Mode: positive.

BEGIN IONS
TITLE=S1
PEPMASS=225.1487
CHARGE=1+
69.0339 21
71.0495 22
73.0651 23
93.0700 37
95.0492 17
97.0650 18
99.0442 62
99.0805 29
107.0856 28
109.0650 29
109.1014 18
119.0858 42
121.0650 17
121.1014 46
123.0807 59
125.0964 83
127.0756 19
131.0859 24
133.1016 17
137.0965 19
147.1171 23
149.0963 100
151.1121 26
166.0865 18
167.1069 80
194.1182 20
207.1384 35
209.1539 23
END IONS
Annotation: Composition C13H21O3+; not identified further. (p = 1.00). Eluted at 164 s.
Annotated peaks: 69.0339 = C4H5O+; 71.0495 = C4H7O+; 73.0651 = C4H9O+; 93.0700 = C7H9+; 95.0492 = C6H7O+; 97.0650 = C6H9O+; 99.0442 = C5H7O2+; 99.0805 = C6H11O+; 107.0856 = C8H11+; 109.0650 = C7H9O+; 109.1014 = C8H13+; 119.0858 = C9H11+; 121.0650 = C8H9O+; 121.1014 = C9H13+; 123.0807 = C8H11O+; 125.0964 = C8H13O+; 127.0756 = C7H11O2+; 131.0859 = C10H11+; 133.1016 = C10H13+; 137.0965 = C9H13O+; 147.1171 = C11H15+; 149.0963 = C10H13O+; 151.1121 = C10H15O+; 167.1069 = C10H15O2+; 207.1384 = C13H19O2+

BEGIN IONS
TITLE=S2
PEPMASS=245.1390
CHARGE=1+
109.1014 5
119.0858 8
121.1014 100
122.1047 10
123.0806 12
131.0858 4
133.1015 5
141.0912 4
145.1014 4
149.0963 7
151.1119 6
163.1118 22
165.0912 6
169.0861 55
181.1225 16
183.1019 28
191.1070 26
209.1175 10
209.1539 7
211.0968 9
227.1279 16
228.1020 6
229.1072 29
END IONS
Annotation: Ion C12H21O5+, likely [M+H]+ of C12H20O5; structure open. (p = 0.96). Eluted at 157 s.
Annotated peaks: 109.1014 = C8H13+; 119.0858 = C9H11+; 121.1014 = C9H13+; 123.0806 = C8H11O+; 131.0858 = C10H11+; 133.1015 = C10H13+; 141.0912 = C8H13O2+; 145.1014 = C11H13+; 149.0963 = C10H13O+; 151.1119 = C10H15O+; 163.1118 = C11H15O+; 165.0912 = C10H13O2+; 169.0861 = C9H13O3+; 181.1225 = C11H17O2+; 183.1019 = C10H15O3+; 191.1070 = C12H15O2+; 209.1175 = C12H17O3+; 211.0968 = C11H15O4+; 227.1279 = C12H19O4+; 229.1072 = C11H17O5+

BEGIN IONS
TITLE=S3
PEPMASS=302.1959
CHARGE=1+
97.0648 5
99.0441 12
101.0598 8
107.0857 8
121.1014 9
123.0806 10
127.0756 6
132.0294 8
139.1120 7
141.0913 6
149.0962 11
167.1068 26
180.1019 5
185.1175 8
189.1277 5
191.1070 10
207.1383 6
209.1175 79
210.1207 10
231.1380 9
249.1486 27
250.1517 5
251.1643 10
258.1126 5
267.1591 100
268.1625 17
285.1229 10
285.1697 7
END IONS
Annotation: Ion C15H28NO5+, likely [M+NH4]+ of C15H24O5; structure open. (p = 0.97). Eluted at 178 s.
Annotated peaks: 97.0648 = C6H9O+; 99.0441 = C5H7O2+; 101.0598 = C5H9O2+; 107.0857 = C8H11+; 121.1014 = C9H13+; 123.0806 = C8H11O+; 127.0756 = C7H11O2+; 139.1120 = C9H15O+; 141.0913 = C8H13O2+; 149.0962 = C10H13O+; 167.1068 = C10H15O2+; 185.1175 = C10H17O3+; 189.1277 = C13H17O+; 191.1070 = C12H15O2+; 207.1383 = C13H19O2+; 209.1175 = C12H17O3+; 231.1380 = C15H19O2+; 249.1486 = C15H21O3+; 267.1591 = C15H23O4+; 285.1697 = C15H25O5+

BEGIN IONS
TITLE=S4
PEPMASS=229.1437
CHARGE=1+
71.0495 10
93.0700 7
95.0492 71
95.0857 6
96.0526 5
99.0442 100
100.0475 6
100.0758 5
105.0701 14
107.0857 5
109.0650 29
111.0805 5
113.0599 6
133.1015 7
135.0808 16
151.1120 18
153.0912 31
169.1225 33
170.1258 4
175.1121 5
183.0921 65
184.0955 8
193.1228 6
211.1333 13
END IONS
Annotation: Ion C12H21O4+, likely [M+H]+ of C12H20O4; structure open. (p = 0.94). Eluted at 140 s.
Annotated peaks: 71.0495 = C4H7O+; 93.0700 = C7H9+; 95.0492 = C6H7O+; 95.0857 = C7H11+; 99.0442 = C5H7O2+; 105.0701 = C8H9+; 107.0857 = C8H11+; 109.0650 = C7H9O+; 111.0805 = C7H11O+; 113.0599 = C6H9O2+; 133.1015 = C10H13+; 135.0808 = C9H11O+; 151.1120 = C10H15O+; 153.0912 = C9H13O2+; 169.1225 = C10H17O2+; 175.1121 = C12H15O+; 193.1228 = C12H17O2+; 211.1333 = C12H19O3+
Chance of each structure for C12H20O4 [M+H]+: 11-hydroxydodecane-2,5,8-trione, CC(=O)CCC(=O)CCC(=O)CCC(C)O (10%); other (90%)

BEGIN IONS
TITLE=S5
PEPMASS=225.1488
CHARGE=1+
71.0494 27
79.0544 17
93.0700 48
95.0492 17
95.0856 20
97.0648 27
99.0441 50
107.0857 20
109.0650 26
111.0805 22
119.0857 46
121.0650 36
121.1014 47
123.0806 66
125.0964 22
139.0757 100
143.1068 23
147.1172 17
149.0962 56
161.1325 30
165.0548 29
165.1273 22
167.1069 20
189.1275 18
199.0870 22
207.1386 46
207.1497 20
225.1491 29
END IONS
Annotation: Composition C13H21O3+; not identified further. (p = 1.00). Eluted at 150 s.
Annotated peaks: 71.0494 = C4H7O+; 79.0544 = C6H7+; 93.0700 = C7H9+; 95.0492 = C6H7O+; 95.0856 = C7H11+; 97.0648 = C6H9O+; 99.0441 = C5H7O2+; 107.0857 = C8H11+; 109.0650 = C7H9O+; 111.0805 = C7H11O+; 119.0857 = C9H11+; 121.0650 = C8H9O+; 121.1014 = C9H13+; 123.0806 = C8H11O+; 125.0964 = C8H13O+; 139.0757 = C8H11O2+; 143.1068 = C8H15O2+; 147.1172 = C11H15+; 149.0962 = C10H13O+; 161.1325 = C12H17+; 165.1273 = C11H17O+; 167.1069 = C10H15O2+; 189.1275 = C13H17O+; 207.1386 = C13H19O2+; 225.1491 = precursor

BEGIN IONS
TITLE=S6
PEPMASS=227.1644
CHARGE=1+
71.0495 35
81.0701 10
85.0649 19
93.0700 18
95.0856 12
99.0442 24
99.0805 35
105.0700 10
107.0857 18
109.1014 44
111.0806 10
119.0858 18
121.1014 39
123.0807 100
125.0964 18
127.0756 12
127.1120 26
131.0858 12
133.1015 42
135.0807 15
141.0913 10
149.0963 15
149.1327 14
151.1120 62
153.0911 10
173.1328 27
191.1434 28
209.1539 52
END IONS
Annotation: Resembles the [M+H]+ spectrum of 7-methylidene-10-oxo-4-propan-2-ylundec-5-enoic acid (C=C(C=CC(CCC(=O)O)C(C)C)CCC(C)=O, m/z 253.1798); the precursor differs by -C2H2. Formula C13H22O3, [M+H]+. The scaffold is a hypothesis. Eluted at 162 s.
Annotated peaks: 71.0495 = C4H7O+; 81.0701 = C6H9+; 85.0649 = C5H9O+; 93.0700 = C7H9+; 95.0856 = C7H11+; 99.0442 = C5H7O2+; 105.0700 = C8H9+; 107.0857 = C8H11+; 109.1014 = C8H13+; 111.0806 = C7H11O+; 119.0858 = C9H11+; 121.1014 = C9H13+; 123.0807 = C8H11O+; 127.0756 = C7H11O2+; 127.1120 = C8H15O+; 131.0858 = C10H11+; 133.1015 = C10H13+; 141.0913 = C8H13O2+; 149.0963 = C10H13O+; 149.1327 = C11H17+; 151.1120 = C10H15O+; 153.0911 = C9H13O2+; 173.1328 = C13H17+; 191.1434 = C13H19O+; 209.1539 = C13H21O2+

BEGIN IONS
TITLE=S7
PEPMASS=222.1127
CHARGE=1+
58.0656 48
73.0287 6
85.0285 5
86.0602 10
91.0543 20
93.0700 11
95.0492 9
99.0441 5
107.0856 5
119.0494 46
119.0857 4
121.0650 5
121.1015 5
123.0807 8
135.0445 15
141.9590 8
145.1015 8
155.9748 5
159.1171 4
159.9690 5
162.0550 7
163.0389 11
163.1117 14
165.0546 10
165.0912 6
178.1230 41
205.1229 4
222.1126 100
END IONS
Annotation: Composition C12H16NO3+; not identified further. (p = 1.00). Eluted at 164 s.
Annotated peaks: 58.0656 = C3H8N+; 73.0287 = C3H5O2+; 85.0285 = C4H5O2+; 86.0602 = C4H8NO+; 91.0543 = C7H7+; 93.0700 = C7H9+; 95.0492 = C6H7O+; 99.0441 = C5H7O2+; 107.0856 = C8H11+; 119.0494 = C8H7O+; 119.0857 = C9H11+; 121.0650 = C8H9O+; 121.1015 = C9H13+; 123.0807 = C8H11O+; 135.0445 = C8H7O2+; 145.1015 = C11H13+; 162.0550 = C9H8NO2+; 163.0389 = C9H7O3+; 163.1117 = C11H15O+; 165.0546 = C9H9O3+; 165.0912 = C10H13O2+; 178.1230 = C11H16NO+; 222.1126 = precursor

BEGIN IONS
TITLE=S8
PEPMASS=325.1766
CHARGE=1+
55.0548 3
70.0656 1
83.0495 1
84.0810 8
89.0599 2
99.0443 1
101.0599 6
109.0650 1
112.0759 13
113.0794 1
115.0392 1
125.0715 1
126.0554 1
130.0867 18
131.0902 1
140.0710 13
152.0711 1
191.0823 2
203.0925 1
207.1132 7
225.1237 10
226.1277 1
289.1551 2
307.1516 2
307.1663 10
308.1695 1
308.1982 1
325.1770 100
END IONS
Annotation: Best ion formula, uncertain: C16H25N2O5+. (p = 0.56). Eluted at 147 s.
Annotated peaks: 55.0548 = C4H7+; 70.0656 = C4H8N+; 83.0495 = C5H7O+; 84.0810 = C5H10N+; 89.0599 = C4H9O2+; 99.0443 = C5H7O2+; 101.0599 = C5H9O2+; 109.0650 = C7H9O+; 112.0759 = C6H10NO+; 115.0392 = C5H7O3+; 125.0715 = C6H9N2O+; 126.0554 = C6H8NO2+; 130.0867 = C6H12NO2+; 140.0710 = C7H10NO2+; 152.0711 = C8H10NO2+; 191.0823 = C10H11N2O2+; 203.0925 = C9H15O5+; 207.1132 = C11H15N2O2+; 225.1237 = C11H17N2O3+; 289.1551 = C16H21N2O3+; 307.1663 = C16H23N2O4+; 325.1770 = precursor

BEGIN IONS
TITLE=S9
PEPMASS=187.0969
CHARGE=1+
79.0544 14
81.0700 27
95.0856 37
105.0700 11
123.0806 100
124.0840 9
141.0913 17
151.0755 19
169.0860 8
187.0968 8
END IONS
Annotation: Composition C9H15O4+; not identified further. (p = 1.00). Eluted at 148 s.
Annotated peaks: 79.0544 = C6H7+; 81.0700 = C6H9+; 95.0856 = C7H11+; 105.0700 = C8H9+; 123.0806 = C8H11O+; 141.0913 = C8H13O2+; 151.0755 = C9H11O2+; 169.0860 = C9H13O3+; 187.0968 = precursor

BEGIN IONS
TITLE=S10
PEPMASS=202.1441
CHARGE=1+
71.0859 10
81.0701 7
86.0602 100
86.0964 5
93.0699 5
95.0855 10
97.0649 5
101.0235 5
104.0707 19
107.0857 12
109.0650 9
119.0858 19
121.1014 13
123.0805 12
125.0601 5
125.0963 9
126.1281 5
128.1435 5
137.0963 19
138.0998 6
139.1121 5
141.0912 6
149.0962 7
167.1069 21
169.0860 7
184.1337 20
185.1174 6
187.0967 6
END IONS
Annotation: Ion C10H20NO3+, likely [M+H]+ of C10H19NO3; structure open. (p = 0.96). Eluted at 177 s.
Annotated peaks: 71.0859 = C5H11+; 81.0701 = C6H9+; 86.0602 = C4H8NO+; 86.0964 = C5H12N+; 93.0699 = C7H9+; 95.0855 = C7H11+; 97.0649 = C6H9O+; 101.0235 = C4H5O3+; 104.0707 = C4H10NO2+; 107.0857 = C8H11+; 109.0650 = C7H9O+; 119.0858 = C9H11+; 121.1014 = C9H13+; 123.0805 = C8H11O+; 125.0601 = C7H9O2+; 125.0963 = C8H13O+; 126.1281 = C8H16N+; 128.1435 = C8H18N+; 137.0963 = C9H13O+; 139.1121 = C9H15O+; 141.0912 = C8H13O2+; 149.0962 = C10H13O+; 167.1069 = C10H15O2+; 184.1337 = C10H18NO2+; 185.1174 = C10H17O3+

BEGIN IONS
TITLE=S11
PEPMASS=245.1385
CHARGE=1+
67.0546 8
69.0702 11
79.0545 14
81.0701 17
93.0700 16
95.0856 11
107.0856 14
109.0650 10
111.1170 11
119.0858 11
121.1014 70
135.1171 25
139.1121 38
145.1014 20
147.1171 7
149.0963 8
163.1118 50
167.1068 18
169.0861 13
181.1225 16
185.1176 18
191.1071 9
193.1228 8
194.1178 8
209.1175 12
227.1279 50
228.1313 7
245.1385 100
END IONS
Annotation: Composition C12H21O5+; not identified further. (p = 1.00). Eluted at 187 s.
Annotated peaks: 67.0546 = C5H7+; 69.0702 = C5H9+; 79.0545 = C6H7+; 81.0701 = C6H9+; 93.0700 = C7H9+; 95.0856 = C7H11+; 107.0856 = C8H11+; 109.0650 = C7H9O+; 111.1170 = C8H15+; 119.0858 = C9H11+; 121.1014 = C9H13+; 135.1171 = C10H15+; 139.1121 = C9H15O+; 145.1014 = C11H13+; 147.1171 = C11H15+; 149.0963 = C10H13O+; 163.1118 = C11H15O+; 167.1068 = C10H15O2+; 169.0861 = C9H13O3+; 181.1225 = C11H17O2+; 185.1176 = C10H17O3+; 191.1071 = C12H15O2+; 209.1175 = C12H17O3+; 227.1279 = C12H19O4+; 245.1385 = precursor

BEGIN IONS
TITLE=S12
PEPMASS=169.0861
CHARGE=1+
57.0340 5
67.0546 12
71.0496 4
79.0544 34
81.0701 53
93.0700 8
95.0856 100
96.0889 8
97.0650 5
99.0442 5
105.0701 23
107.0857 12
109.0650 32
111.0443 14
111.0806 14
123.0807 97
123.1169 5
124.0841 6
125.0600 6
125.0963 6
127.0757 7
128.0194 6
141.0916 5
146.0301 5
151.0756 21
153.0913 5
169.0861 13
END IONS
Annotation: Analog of Terrein (CCCC1CC(=O)C(=O)C1=O); mass difference +14.0157, +CH2. Likely C9H12O3, observed as [M+H]+. Treat the relationship as a lead only. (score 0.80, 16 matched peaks). Eluted at 149 s.
Annotated peaks: 57.0340 = C3H5O+; 67.0546 = C5H7+; 71.0496 = C4H7O+; 79.0544 = C6H7+; 81.0701 = C6H9+; 93.0700 = C7H9+; 95.0856 = C7H11+; 97.0650 = C6H9O+; 99.0442 = C5H7O2+; 105.0701 = C8H9+; 107.0857 = C8H11+; 109.0650 = C7H9O+; 111.0443 = C6H7O2+; 111.0806 = C7H11O+; 123.0807 = C8H11O+; 125.0600 = C7H9O2+; 127.0757 = C7H11O2+; 141.0916 = C8H13O2+; 151.0756 = C9H11O2+; 169.0861 = precursor

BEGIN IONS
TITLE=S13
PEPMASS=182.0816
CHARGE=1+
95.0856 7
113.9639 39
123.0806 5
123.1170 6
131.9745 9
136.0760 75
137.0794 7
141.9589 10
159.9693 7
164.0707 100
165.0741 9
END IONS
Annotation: Ion C9H12NO3+, likely [M+H]+ of C9H11NO3; structure open. (p = 0.90). Eluted at 174 s.
Annotated peaks: 95.0856 = C7H11+; 123.0806 = C8H11O+; 136.0760 = C8H10NO+; 164.0707 = C9H10NO2+

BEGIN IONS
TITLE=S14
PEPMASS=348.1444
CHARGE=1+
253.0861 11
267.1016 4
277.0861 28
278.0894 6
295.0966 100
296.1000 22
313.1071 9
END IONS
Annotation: Composition C18H22NO6+; not identified further. (p = 0.99). Eluted at 181 s.
Annotated peaks: 253.0861 = C16H13O3+; 267.1016 = C17H15O3+; 277.0861 = C18H13O3+; 295.0966 = C18H15O4+; 313.1071 = C18H17O5+

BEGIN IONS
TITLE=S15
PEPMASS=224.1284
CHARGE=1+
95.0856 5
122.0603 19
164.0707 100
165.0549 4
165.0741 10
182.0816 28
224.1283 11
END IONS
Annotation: Composition C12H18NO3+; not identified further. (p = 0.99). Eluted at 142 s.
Annotated peaks: 95.0856 = C7H11+; 122.0603 = C7H8NO+; 164.0707 = C9H10NO2+; 165.0549 = C9H9O3+; 182.0816 = C9H12NO3+; 224.1283 = precursor

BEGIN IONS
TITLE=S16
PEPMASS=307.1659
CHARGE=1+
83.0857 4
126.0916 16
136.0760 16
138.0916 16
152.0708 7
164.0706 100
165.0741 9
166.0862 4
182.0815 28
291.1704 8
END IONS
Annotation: Composition C16H23N2O4+; not identified further. (p = 0.99). Eluted at 174 s.
Annotated peaks: 83.0857 = C6H11+; 126.0916 = C7H12NO+; 136.0760 = C8H10NO+; 138.0916 = C8H12NO+; 152.0708 = C8H10NO2+; 164.0706 = C9H10NO2+; 166.0862 = C9H12NO2+; 182.0815 = C9H12NO3+

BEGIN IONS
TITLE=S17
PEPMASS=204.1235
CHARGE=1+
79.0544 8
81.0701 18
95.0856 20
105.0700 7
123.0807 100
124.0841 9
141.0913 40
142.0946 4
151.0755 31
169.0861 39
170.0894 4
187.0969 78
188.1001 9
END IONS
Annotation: Composition C9H18NO4+; not identified further. (p = 1.00). Eluted at 149 s.
Annotated peaks: 79.0544 = C6H7+; 81.0701 = C6H9+; 95.0856 = C7H11+; 105.0700 = C8H9+; 123.0807 = C8H11O+; 141.0913 = C8H13O2+; 151.0755 = C9H11O2+; 169.0861 = C9H13O3+; 187.0969 = C9H15O4+

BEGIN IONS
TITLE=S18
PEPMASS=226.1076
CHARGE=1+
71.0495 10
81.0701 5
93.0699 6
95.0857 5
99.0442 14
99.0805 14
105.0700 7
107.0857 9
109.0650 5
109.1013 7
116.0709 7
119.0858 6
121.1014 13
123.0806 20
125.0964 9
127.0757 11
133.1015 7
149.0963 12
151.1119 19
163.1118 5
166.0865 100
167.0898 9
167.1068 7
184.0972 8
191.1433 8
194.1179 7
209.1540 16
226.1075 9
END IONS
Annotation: Ion C11H16NO4+, likely [M+H]+ of C11H15NO4; structure open. (p = 0.87). Eluted at 166 s.
Annotated peaks: 71.0495 = C4H7O+; 81.0701 = C6H9+; 93.0699 = C7H9+; 95.0857 = C7H11+; 99.0442 = C5H7O2+; 99.0805 = C6H11O+; 105.0700 = C8H9+; 107.0857 = C8H11+; 109.0650 = C7H9O+; 109.1013 = C8H13+; 116.0709 = C5H10NO2+; 119.0858 = C9H11+; 121.1014 = C9H13+; 123.0806 = C8H11O+; 125.0964 = C8H13O+; 127.0757 = C7H11O2+; 133.1015 = C10H13+; 149.0963 = C10H13O+; 151.1119 = C10H15O+; 166.0865 = C9H12NO2+; 167.1068 = C10H15O2+; 184.0972 = C9H14NO3+; 226.1075 = precursor

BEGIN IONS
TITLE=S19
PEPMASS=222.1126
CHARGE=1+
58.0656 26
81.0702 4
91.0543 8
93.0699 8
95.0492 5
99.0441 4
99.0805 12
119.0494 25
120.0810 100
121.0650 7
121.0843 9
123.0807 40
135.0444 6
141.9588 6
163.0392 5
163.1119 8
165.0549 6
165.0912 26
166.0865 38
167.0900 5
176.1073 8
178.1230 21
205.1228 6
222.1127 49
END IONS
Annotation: Composition C12H16NO3+; not identified further. (p = 1.00). Eluted at 182 s.
Annotated peaks: 58.0656 = C3H8N+; 81.0702 = C6H9+; 91.0543 = C7H7+; 93.0699 = C7H9+; 95.0492 = C6H7O+; 99.0441 = C5H7O2+; 99.0805 = C6H11O+; 119.0494 = C8H7O+; 120.0810 = C8H10N+; 121.0650 = C8H9O+; 123.0807 = C8H11O+; 135.0444 = C8H7O2+; 163.0392 = C9H7O3+; 163.1119 = C11H15O+; 165.0549 = C9H9O3+; 165.0912 = C10H13O2+; 166.0865 = C9H12NO2+; 176.1073 = C11H14NO+; 178.1230 = C11H16NO+; 222.1127 = precursor

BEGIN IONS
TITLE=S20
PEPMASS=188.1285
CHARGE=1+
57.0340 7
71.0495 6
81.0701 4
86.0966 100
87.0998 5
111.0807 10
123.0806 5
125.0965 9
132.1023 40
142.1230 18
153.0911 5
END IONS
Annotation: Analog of Leu-C9:0 (CCCCCCCCC(=O)NC(CC(C)C)C(=O)O); mass difference -84.0939, -C6H12. So [M+H]+ of C9H17NO3. Treat the relationship as a lead only. Eluted at 169 s.
Annotated peaks: 57.0340 = C3H5O+; 81.0701 = C6H9+; 86.0966 = C5H12N+; 111.0807 = C7H11O+; 125.0965 = C8H13O+; 132.1023 = C6H14NO2+; 142.1230 = C8H16NO+

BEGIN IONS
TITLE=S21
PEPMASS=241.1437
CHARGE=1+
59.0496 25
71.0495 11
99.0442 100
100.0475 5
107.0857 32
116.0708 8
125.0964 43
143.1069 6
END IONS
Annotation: Composition C13H21O4+; not identified further. (p = 0.99). Eluted at 164 s.
Annotated peaks: 59.0496 = C3H7O+; 71.0495 = C4H7O+; 99.0442 = C5H7O2+; 107.0857 = C8H11+; 125.0964 = C8H13O+; 143.1069 = C8H15O2+

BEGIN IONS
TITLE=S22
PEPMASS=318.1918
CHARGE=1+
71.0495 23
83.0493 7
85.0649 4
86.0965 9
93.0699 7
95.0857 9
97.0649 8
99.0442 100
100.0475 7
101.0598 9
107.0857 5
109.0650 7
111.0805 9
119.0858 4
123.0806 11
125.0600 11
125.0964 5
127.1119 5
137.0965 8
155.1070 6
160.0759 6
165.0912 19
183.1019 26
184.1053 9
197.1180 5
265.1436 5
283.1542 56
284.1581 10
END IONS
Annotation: Ion C15H28NO6+, likely [M+NH4]+ of C15H24O6; structure open. (p = 0.93). Eluted at 182 s.
Annotated peaks: 71.0495 = C4H7O+; 83.0493 = C5H7O+; 85.0649 = C5H9O+; 93.0699 = C7H9+; 95.0857 = C7H11+; 97.0649 = C6H9O+; 99.0442 = C5H7O2+; 101.0598 = C5H9O2+; 107.0857 = C8H11+; 109.0650 = C7H9O+; 111.0805 = C7H11O+; 119.0858 = C9H11+; 123.0806 = C8H11O+; 125.0600 = C7H9O2+; 125.0964 = C8H13O+; 127.1119 = C8H15O+; 137.0965 = C9H13O+; 155.1070 = C9H15O2+; 160.0759 = C10H10NO+; 165.0912 = C10H13O2+; 183.1019 = C10H15O3+; 197.1180 = C11H17O3+; 265.1436 = C15H21O4+; 283.1542 = C15H23O5+

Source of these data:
Species: Homo sapiens
Mass spectrometer: Q Exactive
Study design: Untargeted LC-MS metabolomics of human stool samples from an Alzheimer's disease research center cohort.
Material: stool
Data set: U19 Stanford ADRC Samples
